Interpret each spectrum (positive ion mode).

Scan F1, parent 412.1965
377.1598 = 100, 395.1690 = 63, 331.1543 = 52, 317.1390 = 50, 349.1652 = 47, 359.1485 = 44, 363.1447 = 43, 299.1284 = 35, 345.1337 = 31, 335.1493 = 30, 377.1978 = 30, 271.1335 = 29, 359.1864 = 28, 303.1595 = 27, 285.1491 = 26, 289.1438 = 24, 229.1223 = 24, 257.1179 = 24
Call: C20H30NO8+; most likely C20H26O8 as [M+NH4]+. No structure assigned. Estimated probability 0.97. It comes off at 6.8 min.
Assigned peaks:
  229.1223 C15H17O2+
  271.1335 C17H19O3+
  285.1491 C18H21O3+
  289.1438 C17H21O4+
  299.1284 C18H19O4+
  303.1595 C18H23O4+
  317.1390 C18H21O5+ (loss of C2H9NO3)
  331.1543 C19H23O5+ (loss of CH7NO3)
  335.1493 C18H23O6+ (loss of C2H7NO2)
  345.1337 C19H21O6+ (loss of CH9NO2)
  349.1652 C19H25O6+ (loss of CH5NO2)
  363.1447 C19H23O7+ (loss of CH7NO)
  377.1598 C20H25O7+ (loss of H2O + NH3)

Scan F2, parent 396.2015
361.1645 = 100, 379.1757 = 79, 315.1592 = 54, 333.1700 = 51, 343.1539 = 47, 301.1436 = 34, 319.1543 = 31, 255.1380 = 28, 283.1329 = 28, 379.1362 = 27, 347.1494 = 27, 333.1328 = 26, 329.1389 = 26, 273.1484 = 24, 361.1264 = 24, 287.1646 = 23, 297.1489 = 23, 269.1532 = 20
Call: C20H30NO7+; most likely C20H26O7 as [M+NH4]+. No structure assigned. Estimated probability 0.98. It comes off at 6.8 min.
Assigned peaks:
  255.1380 C17H19O2+
  283.1329 C18H19O3+
  287.1646 C18H23O3+
  297.1489 C19H21O3+ (loss of CH9NO4)
  301.1436 C18H21O4+ (loss of C2H9NO3)
  315.1592 C19H23O4+ (loss of CH7NO3)
  319.1543 C18H23O5+ (loss of C2H7NO2)
  329.1389 C19H21O5+ (loss of CH9NO2)
  333.1700 C19H25O5+ (loss of CH5NO2)
  347.1494 C19H23O6+ (loss of CH7NO)
  361.1645 C20H25O6+ (loss of H2O + NH3)
  379.1757 C20H27O7+ (loss of NH3)

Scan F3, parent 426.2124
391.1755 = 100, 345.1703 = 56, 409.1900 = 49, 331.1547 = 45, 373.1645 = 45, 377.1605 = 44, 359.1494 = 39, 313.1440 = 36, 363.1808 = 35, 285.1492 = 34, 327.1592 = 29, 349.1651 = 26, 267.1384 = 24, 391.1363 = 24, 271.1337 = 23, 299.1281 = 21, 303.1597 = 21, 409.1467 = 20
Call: C21H32NO8+; most likely C21H28O8 as [M+NH4]+. No structure assigned. Estimated probability 0.96. It comes off at 6.9 min.
Assigned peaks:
  267.1384 C18H19O2+
  285.1492 C18H21O3+
  299.1281 C18H19O4+
  303.1597 C18H23O4+
  313.1440 C19H21O4+
  327.1592 C20H23O4+ (loss of CH9NO4)
  331.1547 C19H23O5+ (loss of C2H9NO3)
  345.1703 C20H25O5+ (loss of CH7NO3)
  349.1651 C19H25O6+ (loss of C2H7NO2)
  359.1494 C20H23O6+ (loss of CH9NO2)
  363.1808 C20H27O6+ (loss of CH5NO2)
  377.1605 C20H25O7+ (loss of CH7NO)
  391.1755 C21H27O7+ (loss of H2O + NH3)

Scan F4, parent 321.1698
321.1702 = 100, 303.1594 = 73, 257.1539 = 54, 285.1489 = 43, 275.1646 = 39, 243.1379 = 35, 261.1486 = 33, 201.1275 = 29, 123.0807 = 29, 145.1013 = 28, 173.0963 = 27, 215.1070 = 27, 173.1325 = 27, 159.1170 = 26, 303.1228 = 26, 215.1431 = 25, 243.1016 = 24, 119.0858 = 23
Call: The ion is C18H25O5+. Estimated probability 1.00. It comes off at 6.9 min.
Assigned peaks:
  119.0858 C9H11+
  123.0807 C8H11O+
  159.1170 C12H15+
  173.1325 C13H17+
  201.1275 C14H17O+
  215.1070 C14H15O2+
  215.1431 C15H19O+
  243.1016 C15H15O3+ (loss of C3H10O2)
  243.1379 C16H19O2+ (loss of C2H6O3)
  257.1539 C17H21O2+ (loss of CH2O2 + H2O)
  261.1486 C16H21O3+ (loss of C2H4O2)
  275.1646 C17H23O3+ (loss of CH2O2)
  285.1489 C18H21O3+ (loss of 2 H2O)
  303.1594 C18H23O4+ (loss of H2O)
  321.1702 C18H25O5+ (precursor)

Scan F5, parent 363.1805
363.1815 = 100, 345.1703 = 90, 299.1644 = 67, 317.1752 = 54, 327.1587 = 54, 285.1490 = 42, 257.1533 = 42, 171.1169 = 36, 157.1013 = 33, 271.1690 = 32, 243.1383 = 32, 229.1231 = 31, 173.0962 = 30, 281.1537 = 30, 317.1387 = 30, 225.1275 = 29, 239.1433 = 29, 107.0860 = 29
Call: The ion is C20H27O6+. Estimated probability 1.00. It comes off at 6.9 min.
Assigned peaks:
  107.0860 C8H11+
  171.1169 C13H15+
  225.1275 C16H17O+
  229.1231 C15H17O2+
  239.1433 C17H19O+
  243.1383 C16H19O2+
  281.1537 C19H21O2+ (loss of CH6O4)
  285.1490 C18H21O3+ (loss of C2H6O3)
  299.1644 C19H23O3+ (loss of CH2O2 + H2O)
  317.1387 C18H21O5+ (loss of C2H6O)
  317.1752 C19H25O4+ (loss of CH2O2)
  345.1703 C20H25O5+ (loss of H2O)
  363.1815 C20H27O6+ (precursor)

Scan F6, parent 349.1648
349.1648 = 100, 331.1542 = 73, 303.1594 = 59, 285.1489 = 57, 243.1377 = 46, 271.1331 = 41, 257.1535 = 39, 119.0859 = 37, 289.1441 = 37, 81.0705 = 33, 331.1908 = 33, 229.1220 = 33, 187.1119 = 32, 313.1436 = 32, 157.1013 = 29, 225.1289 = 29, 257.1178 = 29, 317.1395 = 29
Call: The ion is C19H25O6+. Estimated probability 1.00. It comes off at 6.9 min.
Assigned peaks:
  81.0705 C6H9+
  119.0859 C9H11+
  187.1119 C13H15O+
  225.1289 C16H17O+
  243.1377 C16H19O2+
  257.1178 C16H17O3+ (loss of C3H8O3)
  257.1535 C17H21O2+ (loss of C2H4O4)
  271.1331 C17H19O3+ (loss of C2H6O3)
  285.1489 C18H21O3+ (loss of CH2O2 + H2O)
  289.1441 C17H21O4+ (loss of C2H4O2)
  303.1594 C18H23O4+ (loss of CH2O2)
  313.1436 C19H21O4+ (loss of 2 H2O)
  317.1395 C18H21O5+ (loss of CH4O)
  331.1542 C19H23O5+ (loss of H2O)
  349.1648 C19H25O6+ (precursor)

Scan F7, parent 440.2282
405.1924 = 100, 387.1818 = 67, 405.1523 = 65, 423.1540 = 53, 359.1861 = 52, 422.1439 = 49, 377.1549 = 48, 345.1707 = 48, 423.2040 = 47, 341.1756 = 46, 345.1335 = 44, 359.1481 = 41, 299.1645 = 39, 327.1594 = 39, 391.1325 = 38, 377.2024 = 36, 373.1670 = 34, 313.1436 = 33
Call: C22H34NO8+; most likely C22H30O8 as [M+NH4]+. No structure assigned. Estimated probability 0.93. It comes off at 6.9 min.
Assigned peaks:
  299.1645 C19H23O3+
  313.1436 C19H21O4+
  327.1594 C20H23O4+
  341.1756 C21H25O4+ (loss of CH9NO4)
  345.1335 C19H21O6+ (loss of C3H13NO2)
  345.1707 C20H25O5+ (loss of C2H9NO3)
  359.1861 C21H27O5+ (loss of CH7NO3)
  373.1670 C21H25O6+ (loss of CH9NO2)
  387.1818 C22H27O6+ (loss of 2 H2O + NH3)
  405.1924 C22H29O7+ (loss of H2O + NH3)
  423.2040 C22H31O8+ (loss of NH3)

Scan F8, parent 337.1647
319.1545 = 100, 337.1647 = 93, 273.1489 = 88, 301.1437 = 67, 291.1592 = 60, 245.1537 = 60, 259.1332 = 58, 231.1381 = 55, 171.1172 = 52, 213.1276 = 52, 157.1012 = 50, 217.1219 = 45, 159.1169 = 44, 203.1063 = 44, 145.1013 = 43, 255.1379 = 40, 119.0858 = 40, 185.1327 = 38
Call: The ion is C18H25O6+. Estimated probability 1.00. It comes off at 6.9 min.
Assigned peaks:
  119.0858 C9H11+
  159.1169 C12H15+
  171.1172 C13H15+
  185.1327 C14H17+
  213.1276 C15H17O+
  231.1381 C15H19O2+
  245.1537 C16H21O2+ (loss of C2H4O4)
  255.1379 C17H19O2+ (loss of CH6O4)
  259.1332 C16H19O3+ (loss of C2H6O3)
  273.1489 C17H21O3+ (loss of CH2O2 + H2O)
  291.1592 C17H23O4+ (loss of CH2O2)
  301.1437 C18H21O4+ (loss of 2 H2O)
  319.1545 C18H23O5+ (loss of H2O)
  337.1647 C18H25O6+ (precursor)

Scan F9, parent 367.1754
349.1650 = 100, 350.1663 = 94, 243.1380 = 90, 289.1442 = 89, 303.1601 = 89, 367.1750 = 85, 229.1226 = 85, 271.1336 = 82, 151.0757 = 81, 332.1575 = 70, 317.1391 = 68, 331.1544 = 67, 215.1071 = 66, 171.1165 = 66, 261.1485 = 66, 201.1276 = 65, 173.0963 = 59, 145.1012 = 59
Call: C19H27O7+; most likely C19H26O7 as [M+H]+. No structure assigned. Estimated probability 0.90. It comes off at 6.9 min.
Assigned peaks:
  151.0757 C9H11O2+
  171.1165 C13H15+
  201.1276 C14H17O+
  215.1071 C14H15O2+
  229.1226 C15H17O2+
  243.1380 C16H19O2+
  261.1485 C16H21O3+
  271.1336 C17H19O3+ (loss of C2H8O4)
  289.1442 C17H21O4+ (loss of C2H6O3)
  303.1601 C18H23O4+ (loss of CH2O2 + H2O)
  317.1391 C18H21O5+ (loss of CH6O2)
  331.1544 C19H23O5+ (loss of 2 H2O)
  349.1650 C19H25O6+ (loss of H2O)
  367.1750 C19H27O7+ (precursor)

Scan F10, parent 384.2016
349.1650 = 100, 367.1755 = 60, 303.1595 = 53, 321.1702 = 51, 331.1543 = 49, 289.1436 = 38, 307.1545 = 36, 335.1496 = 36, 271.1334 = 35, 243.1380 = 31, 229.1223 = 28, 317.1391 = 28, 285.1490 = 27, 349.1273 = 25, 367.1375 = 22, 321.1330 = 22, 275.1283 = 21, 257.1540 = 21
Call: C19H30NO7+; most likely C19H26O7 as [M+NH4]+. No structure assigned. Estimated probability 0.98. It comes off at 6.9 min.
Assigned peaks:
  243.1380 C16H19O2+
  257.1540 C17H21O2+
  271.1334 C17H19O3+
  275.1283 C16H19O4+
  285.1490 C18H21O3+ (loss of CH9NO4)
  289.1436 C17H21O4+ (loss of C2H9NO3)
  303.1595 C18H23O4+ (loss of CH7NO3)
  307.1545 C17H23O5+ (loss of C2H7NO2)
  317.1391 C18H21O5+ (loss of CH9NO2)
  321.1702 C18H25O5+ (loss of CH5NO2)
  331.1543 C19H23O5+ (loss of 2 H2O + NH3)
  335.1496 C18H23O6+ (loss of CH7NO)
  349.1650 C19H25O6+ (loss of H2O + NH3)
  367.1755 C19H27O7+ (loss of NH3)

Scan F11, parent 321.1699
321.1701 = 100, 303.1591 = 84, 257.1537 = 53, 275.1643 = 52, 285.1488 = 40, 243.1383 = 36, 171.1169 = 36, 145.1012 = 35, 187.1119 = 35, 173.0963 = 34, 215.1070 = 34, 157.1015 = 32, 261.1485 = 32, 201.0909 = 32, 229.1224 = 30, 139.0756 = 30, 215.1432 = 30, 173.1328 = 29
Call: The ion is C18H25O5+. Estimated probability 1.00. It comes off at 7.0 min.
Assigned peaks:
  139.0756 C8H11O2+
  171.1169 C13H15+
  173.1328 C13H17+
  187.1119 C13H15O+
  201.0909 C13H13O2+
  215.1070 C14H15O2+
  215.1432 C15H19O+
  229.1224 C15H17O2+ (loss of C3H8O3)
  243.1383 C16H19O2+ (loss of C2H6O3)
  257.1537 C17H21O2+ (loss of CH2O2 + H2O)
  261.1485 C16H21O3+ (loss of C2H4O2)
  275.1643 C17H23O3+ (loss of CH2O2)
  285.1488 C18H21O3+ (loss of 2 H2O)
  303.1591 C18H23O4+ (loss of H2O)
  321.1701 C18H25O5+ (precursor)

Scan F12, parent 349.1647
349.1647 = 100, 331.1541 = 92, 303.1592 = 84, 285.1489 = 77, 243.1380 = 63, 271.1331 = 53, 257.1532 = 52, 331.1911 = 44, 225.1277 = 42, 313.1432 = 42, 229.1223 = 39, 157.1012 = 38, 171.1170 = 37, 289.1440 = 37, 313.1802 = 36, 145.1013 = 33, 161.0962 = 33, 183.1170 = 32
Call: The ion is C19H25O6+. Estimated probability 1.00. It comes off at 7.0 min.
Assigned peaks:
  161.0962 C11H13O+
  171.1170 C13H15+
  183.1170 C14H15+
  225.1277 C16H17O+
  229.1223 C15H17O2+
  243.1380 C16H19O2+
  271.1331 C17H19O3+ (loss of C2H6O3)
  285.1489 C18H21O3+ (loss of CH2O2 + H2O)
  289.1440 C17H21O4+ (loss of C2H4O2)
  303.1592 C18H23O4+ (loss of CH2O2)
  331.1541 C19H23O5+ (loss of H2O)
  349.1647 C19H25O6+ (precursor)

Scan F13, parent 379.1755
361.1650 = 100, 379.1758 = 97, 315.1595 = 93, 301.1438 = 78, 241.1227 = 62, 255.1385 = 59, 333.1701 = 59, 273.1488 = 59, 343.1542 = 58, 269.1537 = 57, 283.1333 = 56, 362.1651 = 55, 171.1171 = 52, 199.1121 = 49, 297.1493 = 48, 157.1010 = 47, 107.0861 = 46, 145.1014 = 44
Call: The ion is C20H27O7+. Estimated probability 1.00. It comes off at 7.0 min.
Assigned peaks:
  107.0861 C8H11+
  171.1171 C13H15+
  199.1121 C14H15O+
  241.1227 C16H17O2+
  255.1385 C17H19O2+
  269.1537 C18H21O2+
  273.1488 C17H21O3+
  283.1333 C18H19O3+ (loss of C2H8O4)
  297.1493 C19H21O3+ (loss of CH6O4)
  301.1438 C18H21O4+ (loss of C2H6O3)
  315.1595 C19H23O4+ (loss of CH2O2 + H2O)
  333.1701 C19H25O5+ (loss of CH2O2)
  343.1542 C20H23O5+ (loss of 2 H2O)
  361.1650 C20H25O6+ (loss of H2O)
  379.1758 C20H27O7+ (precursor)

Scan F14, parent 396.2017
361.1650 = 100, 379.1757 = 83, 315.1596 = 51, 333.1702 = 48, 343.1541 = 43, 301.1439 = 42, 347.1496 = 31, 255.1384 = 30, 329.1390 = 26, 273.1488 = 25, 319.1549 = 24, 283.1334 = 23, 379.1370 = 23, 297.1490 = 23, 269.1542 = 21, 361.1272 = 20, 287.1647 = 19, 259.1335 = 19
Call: C20H30NO7+; most likely C20H26O7 as [M+NH4]+. No structure assigned. Estimated probability 0.97. It comes off at 7.0 min.
Assigned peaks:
  255.1384 C17H19O2+
  259.1335 C16H19O3+
  269.1542 C18H21O2+
  273.1488 C17H21O3+
  283.1334 C18H19O3+
  287.1647 C18H23O3+
  297.1490 C19H21O3+ (loss of CH9NO4)
  301.1439 C18H21O4+ (loss of C2H9NO3)
  315.1596 C19H23O4+ (loss of CH7NO3)
  319.1549 C18H23O5+ (loss of C2H7NO2)
  329.1390 C19H21O5+ (loss of CH9NO2)
  333.1702 C19H25O5+ (loss of CH5NO2)
  343.1541 C20H23O5+ (loss of 2 H2O + NH3)
  347.1496 C19H23O6+ (loss of CH7NO)
  361.1650 C20H25O6+ (loss of H2O + NH3)
  379.1757 C20H27O7+ (loss of NH3)

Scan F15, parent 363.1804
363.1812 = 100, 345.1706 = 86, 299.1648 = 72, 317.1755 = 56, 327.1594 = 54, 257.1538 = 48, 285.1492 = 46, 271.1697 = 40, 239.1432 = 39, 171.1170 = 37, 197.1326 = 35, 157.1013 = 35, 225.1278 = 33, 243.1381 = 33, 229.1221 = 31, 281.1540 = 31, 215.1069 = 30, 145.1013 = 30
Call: The ion is C20H27O6+. Estimated probability 1.00. It comes off at 7.0 min.
Assigned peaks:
  171.1170 C13H15+
  197.1326 C15H17+
  215.1069 C14H15O2+
  225.1278 C16H17O+
  229.1221 C15H17O2+
  239.1432 C17H19O+
  243.1381 C16H19O2+
  257.1538 C17H21O2+
  271.1697 C18H23O2+ (loss of C2H4O4)
  281.1540 C19H21O2+ (loss of CH6O4)
  285.1492 C18H21O3+ (loss of C2H6O3)
  299.1648 C19H23O3+ (loss of CH2O2 + H2O)
  317.1755 C19H25O4+ (loss of CH2O2)
  327.1594 C20H23O4+ (loss of 2 H2O)
  345.1706 C20H25O5+ (loss of H2O)
  363.1812 C20H27O6+ (precursor)

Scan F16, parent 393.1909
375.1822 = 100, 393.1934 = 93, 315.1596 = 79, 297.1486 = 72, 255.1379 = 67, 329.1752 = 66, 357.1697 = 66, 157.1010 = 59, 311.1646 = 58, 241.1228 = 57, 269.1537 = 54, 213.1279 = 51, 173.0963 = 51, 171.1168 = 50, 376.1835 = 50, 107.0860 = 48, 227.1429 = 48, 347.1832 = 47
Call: The ion is C21H29O7+. Estimated probability 1.00. It comes off at 7.0 min.
Assigned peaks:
  107.0860 C8H11+
  171.1168 C13H15+
  213.1279 C15H17O+
  227.1429 C16H19O+
  241.1228 C16H17O2+
  255.1379 C17H19O2+
  269.1537 C18H21O2+
  297.1486 C19H21O3+ (loss of C2H8O4)
  311.1646 C20H23O3+ (loss of CH6O4)
  315.1596 C19H23O4+ (loss of C2H6O3)
  329.1752 C20H25O4+ (loss of CH2O2 + H2O)
  357.1697 C21H25O5+ (loss of 2 H2O)
  375.1822 C21H27O6+ (loss of H2O)
  393.1934 C21H29O7+ (precursor)

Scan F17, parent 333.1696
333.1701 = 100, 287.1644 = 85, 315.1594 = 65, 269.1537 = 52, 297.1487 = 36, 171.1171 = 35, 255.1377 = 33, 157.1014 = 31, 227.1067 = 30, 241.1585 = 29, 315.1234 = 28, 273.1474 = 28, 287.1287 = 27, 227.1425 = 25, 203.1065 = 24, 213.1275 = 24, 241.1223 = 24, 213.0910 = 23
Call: The ion is C19H25O5+. Estimated probability 1.00. It comes off at 7.0 min.
Assigned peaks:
  171.1171 C13H15+
  203.1065 C13H15O2+
  213.0910 C14H13O2+
  213.1275 C15H17O+
  227.1067 C15H15O2+
  241.1223 C16H17O2+ (loss of C3H8O3)
  241.1585 C17H21O+ (loss of C2H4O4)
  269.1537 C18H21O2+ (loss of CH2O2 + H2O)
  287.1287 C17H19O4+ (loss of C2H6O)
  287.1644 C18H23O3+ (loss of CH2O2)
  297.1487 C19H21O3+ (loss of 2 H2O)
  315.1594 C19H23O4+ (loss of H2O)
  333.1701 C19H25O5+ (precursor)

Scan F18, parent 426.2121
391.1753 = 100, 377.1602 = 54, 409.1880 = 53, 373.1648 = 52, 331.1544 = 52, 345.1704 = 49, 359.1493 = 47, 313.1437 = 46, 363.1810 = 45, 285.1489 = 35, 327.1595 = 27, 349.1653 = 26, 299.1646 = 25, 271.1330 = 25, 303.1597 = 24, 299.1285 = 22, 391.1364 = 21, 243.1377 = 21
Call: C21H32NO8+; most likely C21H28O8 as [M+NH4]+. No structure assigned. Estimated probability 0.97. It comes off at 7.0 min.
Assigned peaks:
  285.1489 C18H21O3+
  299.1285 C18H19O4+
  299.1646 C19H23O3+
  303.1597 C18H23O4+
  313.1437 C19H21O4+
  327.1595 C20H23O4+ (loss of CH9NO4)
  331.1544 C19H23O5+ (loss of C2H9NO3)
  345.1704 C20H25O5+ (loss of CH7NO3)
  349.1653 C19H25O6+ (loss of C2H7NO2)
  359.1493 C20H23O6+ (loss of CH9NO2)
  363.1810 C20H27O6+ (loss of CH5NO2)
  373.1648 C21H25O6+ (loss of 2 H2O + NH3)
  377.1602 C20H25O7+ (loss of CH7NO)
  391.1753 C21H27O7+ (loss of H2O + NH3)
  409.1880 C21H29O8+ (loss of NH3)

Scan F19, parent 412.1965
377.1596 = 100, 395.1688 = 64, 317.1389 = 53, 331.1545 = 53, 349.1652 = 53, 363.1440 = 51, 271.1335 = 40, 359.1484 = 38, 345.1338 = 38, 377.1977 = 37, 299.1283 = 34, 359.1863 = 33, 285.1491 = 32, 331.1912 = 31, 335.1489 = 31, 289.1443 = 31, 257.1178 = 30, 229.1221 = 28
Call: C20H30NO8+; most likely C20H26O8 as [M+NH4]+. No structure assigned. Estimated probability 0.97. It comes off at 7.1 min.
Assigned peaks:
  229.1221 C15H17O2+
  271.1335 C17H19O3+
  285.1491 C18H21O3+
  289.1443 C17H21O4+
  299.1283 C18H19O4+
  317.1389 C18H21O5+ (loss of C2H9NO3)
  331.1545 C19H23O5+ (loss of CH7NO3)
  335.1489 C18H23O6+ (loss of C2H7NO2)
  345.1338 C19H21O6+ (loss of CH9NO2)
  349.1652 C19H25O6+ (loss of CH5NO2)
  363.1440 C19H23O7+ (loss of CH7NO)
  377.1596 C20H25O7+ (loss of H2O + NH3)

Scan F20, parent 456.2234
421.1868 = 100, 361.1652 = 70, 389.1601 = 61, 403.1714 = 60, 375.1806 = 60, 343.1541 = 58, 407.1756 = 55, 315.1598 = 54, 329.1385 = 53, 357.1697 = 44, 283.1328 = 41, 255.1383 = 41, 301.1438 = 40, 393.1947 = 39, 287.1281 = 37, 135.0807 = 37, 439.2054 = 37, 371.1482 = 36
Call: C22H34NO9+; most likely C22H30O9 as [M+NH4]+. No structure assigned. Estimated probability 0.93. It comes off at 7.1 min.
Assigned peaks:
  135.0807 C9H11O+
  315.1598 C19H23O4+
  329.1385 C19H21O5+
  343.1541 C20H23O5+
  357.1697 C21H25O5+ (loss of CH9NO4)
  361.1652 C20H25O6+ (loss of C2H9NO3)
  375.1806 C21H27O6+ (loss of CH7NO3)
  389.1601 C21H25O7+ (loss of CH9NO2)
  421.1868 C22H29O8+ (loss of H2O + NH3)

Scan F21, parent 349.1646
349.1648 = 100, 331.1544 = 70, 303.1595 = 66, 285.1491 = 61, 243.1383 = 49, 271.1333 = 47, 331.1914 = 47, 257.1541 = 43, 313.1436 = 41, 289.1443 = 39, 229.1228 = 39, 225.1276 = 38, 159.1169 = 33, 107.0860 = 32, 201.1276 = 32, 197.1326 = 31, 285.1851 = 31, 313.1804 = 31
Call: The ion is C19H25O6+. Estimated probability 1.00. It comes off at 7.1 min.
Assigned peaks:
  107.0860 C8H11+
  159.1169 C12H15+
  197.1326 C15H17+
  201.1276 C14H17O+
  225.1276 C16H17O+
  229.1228 C15H17O2+
  243.1383 C16H19O2+
  257.1541 C17H21O2+ (loss of C2H4O4)
  271.1333 C17H19O3+ (loss of C2H6O3)
  285.1491 C18H21O3+ (loss of CH2O2 + H2O)
  289.1443 C17H21O4+ (loss of C2H4O2)
  303.1595 C18H23O4+ (loss of CH2O2)
  313.1436 C19H21O4+ (loss of 2 H2O)
  331.1544 C19H23O5+ (loss of H2O)
  349.1648 C19H25O6+ (precursor)

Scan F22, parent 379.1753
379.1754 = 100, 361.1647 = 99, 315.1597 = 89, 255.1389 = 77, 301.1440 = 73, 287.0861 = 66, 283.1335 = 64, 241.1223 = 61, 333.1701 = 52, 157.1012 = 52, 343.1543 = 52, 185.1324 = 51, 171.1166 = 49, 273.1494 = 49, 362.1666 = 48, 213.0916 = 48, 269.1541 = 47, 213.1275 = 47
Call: The ion is C20H27O7+. Estimated probability 1.00. It comes off at 7.1 min.
Assigned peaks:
  171.1166 C13H15+
  185.1324 C14H17+
  213.0916 C14H13O2+
  213.1275 C15H17O+
  241.1223 C16H17O2+
  255.1389 C17H19O2+
  269.1541 C18H21O2+
  273.1494 C17H21O3+
  283.1335 C18H19O3+ (loss of C2H8O4)
  301.1440 C18H21O4+ (loss of C2H6O3)
  315.1597 C19H23O4+ (loss of CH2O2 + H2O)
  333.1701 C19H25O5+ (loss of CH2O2)
  343.1543 C20H23O5+ (loss of 2 H2O)
  361.1647 C20H25O6+ (loss of H2O)
  379.1754 C20H27O7+ (precursor)

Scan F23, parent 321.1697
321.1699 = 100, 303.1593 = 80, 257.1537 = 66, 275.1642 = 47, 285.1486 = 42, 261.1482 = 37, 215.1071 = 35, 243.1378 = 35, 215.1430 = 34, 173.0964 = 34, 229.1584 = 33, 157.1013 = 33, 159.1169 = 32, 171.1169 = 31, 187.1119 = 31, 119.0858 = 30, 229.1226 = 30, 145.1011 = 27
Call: The ion is C18H25O5+. Estimated probability 1.00. It comes off at 7.1 min.
Assigned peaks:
  119.0858 C9H11+
  159.1169 C12H15+
  171.1169 C13H15+
  187.1119 C13H15O+
  215.1071 C14H15O2+
  215.1430 C15H19O+
  229.1226 C15H17O2+ (loss of C3H8O3)
  243.1378 C16H19O2+ (loss of C2H6O3)
  257.1537 C17H21O2+ (loss of CH2O2 + H2O)
  275.1642 C17H23O3+ (loss of CH2O2)
  285.1486 C18H21O3+ (loss of 2 H2O)
  303.1593 C18H23O4+ (loss of H2O)
  321.1699 C18H25O5+ (precursor)

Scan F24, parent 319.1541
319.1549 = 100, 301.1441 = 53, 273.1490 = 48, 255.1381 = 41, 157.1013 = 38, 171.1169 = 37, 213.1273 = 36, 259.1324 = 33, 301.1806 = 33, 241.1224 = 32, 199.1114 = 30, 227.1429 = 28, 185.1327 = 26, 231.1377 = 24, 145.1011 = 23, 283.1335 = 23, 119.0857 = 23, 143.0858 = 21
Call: The ion is C18H23O5+. Estimated probability 1.00. It comes off at 7.1 min.
Assigned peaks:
  119.0857 C9H11+
  143.0858 C11H11+
  171.1169 C13H15+
  185.1327 C14H17+
  199.1114 C14H15O+
  213.1273 C15H17O+
  227.1429 C16H19O+ (loss of C2H4O4)
  231.1377 C15H19O2+ (loss of C3H4O3)
  241.1224 C16H17O2+ (loss of C2H6O3)
  255.1381 C17H19O2+ (loss of CH2O2 + H2O)
  273.1490 C17H21O3+ (loss of CH2O2)
  283.1335 C18H19O3+ (loss of 2 H2O)
  301.1441 C18H21O4+ (loss of H2O)
  319.1549 C18H23O5+ (precursor)

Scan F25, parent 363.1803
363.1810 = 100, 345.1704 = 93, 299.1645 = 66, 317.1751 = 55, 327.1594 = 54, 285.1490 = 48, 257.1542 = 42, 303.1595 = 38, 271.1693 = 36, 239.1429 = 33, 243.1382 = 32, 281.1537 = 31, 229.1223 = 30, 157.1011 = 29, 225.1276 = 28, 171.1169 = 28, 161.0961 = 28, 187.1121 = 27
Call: The ion is C20H27O6+. Estimated probability 1.00. It comes off at 7.1 min.
Assigned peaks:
  161.0961 C11H13O+
  171.1169 C13H15+
  187.1121 C13H15O+
  225.1276 C16H17O+
  229.1223 C15H17O2+
  239.1429 C17H19O+
  243.1382 C16H19O2+
  257.1542 C17H21O2+
  271.1693 C18H23O2+ (loss of C2H4O4)
  281.1537 C19H21O2+ (loss of CH6O4)
  285.1490 C18H21O3+ (loss of C2H6O3)
  299.1645 C19H23O3+ (loss of CH2O2 + H2O)
  303.1595 C18H23O4+ (loss of C2H4O2)
  317.1751 C19H25O4+ (loss of CH2O2)
  327.1594 C20H23O4+ (loss of 2 H2O)
  345.1704 C20H25O5+ (loss of H2O)
  363.1810 C20H27O6+ (precursor)

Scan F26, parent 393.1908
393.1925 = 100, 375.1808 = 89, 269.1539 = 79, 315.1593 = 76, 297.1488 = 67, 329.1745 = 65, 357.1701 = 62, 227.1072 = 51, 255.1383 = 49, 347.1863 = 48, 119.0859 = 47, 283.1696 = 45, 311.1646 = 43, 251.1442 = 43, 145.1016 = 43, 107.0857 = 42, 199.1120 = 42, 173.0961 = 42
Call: The ion is C21H29O7+. Estimated probability 1.00. It comes off at 7.1 min.
Assigned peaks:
  107.0857 C8H11+
  119.0859 C9H11+
  199.1120 C14H15O+
  227.1072 C15H15O2+
  251.1442 C18H19O+
  255.1383 C17H19O2+
  269.1539 C18H21O2+
  283.1696 C19H23O2+
  297.1488 C19H21O3+ (loss of C2H8O4)
  311.1646 C20H23O3+ (loss of CH6O4)
  315.1593 C19H23O4+ (loss of C2H6O3)
  347.1863 C20H27O5+ (loss of CH2O2)
  357.1701 C21H25O5+ (loss of 2 H2O)
  375.1808 C21H27O6+ (loss of H2O)
  393.1925 C21H29O7+ (precursor)

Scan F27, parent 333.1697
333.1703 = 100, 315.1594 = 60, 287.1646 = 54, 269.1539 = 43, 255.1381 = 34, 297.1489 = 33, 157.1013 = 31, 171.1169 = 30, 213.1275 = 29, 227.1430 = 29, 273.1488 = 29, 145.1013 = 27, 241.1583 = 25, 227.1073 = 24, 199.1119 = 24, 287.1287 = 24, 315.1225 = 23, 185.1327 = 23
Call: The ion is C19H25O5+. Estimated probability 1.00. It comes off at 7.1 min.
Assigned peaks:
  171.1169 C13H15+
  185.1327 C14H17+
  199.1119 C14H15O+
  213.1275 C15H17O+
  227.1073 C15H15O2+
  227.1430 C16H19O+
  255.1381 C17H19O2+ (loss of C2H6O3)
  269.1539 C18H21O2+ (loss of CH2O2 + H2O)
  273.1488 C17H21O3+ (loss of C2H4O2)
  287.1287 C17H19O4+ (loss of C2H6O)
  287.1646 C18H23O3+ (loss of CH2O2)
  297.1489 C19H21O3+ (loss of 2 H2O)
  315.1594 C19H23O4+ (loss of H2O)
  333.1703 C19H25O5+ (precursor)

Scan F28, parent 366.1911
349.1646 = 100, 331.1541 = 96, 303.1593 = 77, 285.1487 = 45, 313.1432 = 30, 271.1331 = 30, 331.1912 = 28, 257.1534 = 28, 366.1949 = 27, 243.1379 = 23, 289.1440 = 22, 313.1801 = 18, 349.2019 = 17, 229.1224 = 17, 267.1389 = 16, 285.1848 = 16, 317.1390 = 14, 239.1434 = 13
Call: C19H28NO6+; most likely C19H24O6 as [M+NH4]+. No structure assigned. Estimated probability 0.97. It comes off at 7.1 min.
Assigned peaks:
  229.1224 C15H17O2+
  239.1434 C17H19O+
  243.1379 C16H19O2+
  257.1534 C17H21O2+
  267.1389 C18H19O2+ (loss of CH9NO4)
  271.1331 C17H19O3+ (loss of C2H9NO3)
  285.1487 C18H21O3+ (loss of CH7NO3)
  289.1440 C17H21O4+ (loss of C2H7NO2)
  303.1593 C18H23O4+ (loss of CH5NO2)
  317.1390 C18H21O5+ (loss of CH7NO)
  331.1541 C19H23O5+ (loss of H2O + NH3)
  349.1646 C19H25O6+ (loss of NH3)
  366.1949 C19H28NO6+ (precursor)

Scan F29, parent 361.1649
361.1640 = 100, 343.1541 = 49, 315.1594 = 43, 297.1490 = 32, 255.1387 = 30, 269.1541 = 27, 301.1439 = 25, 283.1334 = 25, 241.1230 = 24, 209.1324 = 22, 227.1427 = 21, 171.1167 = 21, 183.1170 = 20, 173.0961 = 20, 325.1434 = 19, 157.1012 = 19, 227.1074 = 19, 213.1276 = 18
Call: The ion is C20H25O6+. Estimated probability 1.00. It comes off at 7.1 min.
Assigned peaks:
  171.1167 C13H15+
  183.1170 C14H15+
  209.1324 C16H17+
  213.1276 C15H17O+
  227.1074 C15H15O2+
  241.1230 C16H17O2+
  255.1387 C17H19O2+
  269.1541 C18H21O2+ (loss of C2H4O4)
  283.1334 C18H19O3+ (loss of C2H6O3)
  297.1490 C19H21O3+ (loss of CH2O2 + H2O)
  301.1439 C18H21O4+ (loss of C2H4O2)
  315.1594 C19H23O4+ (loss of CH2O2)
  325.1434 C20H21O4+ (loss of 2 H2O)
  343.1541 C20H23O5+ (loss of H2O)
  361.1640 C20H25O6+ (precursor)

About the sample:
Source given for the study: environmental samples
Acquired on: Q Exactive
Preparation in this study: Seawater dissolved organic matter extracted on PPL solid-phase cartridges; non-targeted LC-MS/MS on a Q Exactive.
Extract: PPL solid-phase extraction
Material: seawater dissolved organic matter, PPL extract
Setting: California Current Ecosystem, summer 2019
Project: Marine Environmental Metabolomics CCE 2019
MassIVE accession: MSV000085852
